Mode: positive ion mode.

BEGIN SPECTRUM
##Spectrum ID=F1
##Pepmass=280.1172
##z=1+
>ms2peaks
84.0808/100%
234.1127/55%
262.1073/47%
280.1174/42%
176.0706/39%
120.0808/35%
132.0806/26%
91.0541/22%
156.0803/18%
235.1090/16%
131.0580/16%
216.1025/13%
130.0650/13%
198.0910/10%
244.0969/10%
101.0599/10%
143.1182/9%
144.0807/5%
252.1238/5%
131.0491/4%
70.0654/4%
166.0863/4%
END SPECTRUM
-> The ion is C14H18NO5+. Retention time: 31 s.

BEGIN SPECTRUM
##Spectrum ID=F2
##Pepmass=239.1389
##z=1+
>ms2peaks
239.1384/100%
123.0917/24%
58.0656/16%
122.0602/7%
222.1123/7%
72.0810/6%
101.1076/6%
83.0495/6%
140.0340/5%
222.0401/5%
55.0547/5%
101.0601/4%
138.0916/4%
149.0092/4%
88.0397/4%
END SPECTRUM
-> The ion is C12H19N2O3+. Retention time: 32 s.

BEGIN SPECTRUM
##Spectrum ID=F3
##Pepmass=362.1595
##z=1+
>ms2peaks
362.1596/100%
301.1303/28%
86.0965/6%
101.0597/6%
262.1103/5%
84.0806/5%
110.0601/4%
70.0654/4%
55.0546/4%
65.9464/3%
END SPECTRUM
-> Precursor ion composition C19H24NO6+; no structure assigned. Retention time: 30 s.

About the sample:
Organism: Rattus
Acquired on: Q Exactive
Preparation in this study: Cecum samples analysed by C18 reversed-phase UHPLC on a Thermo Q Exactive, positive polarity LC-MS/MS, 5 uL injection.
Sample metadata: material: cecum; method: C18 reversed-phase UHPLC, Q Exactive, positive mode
Project: SEED - Rat Cecum
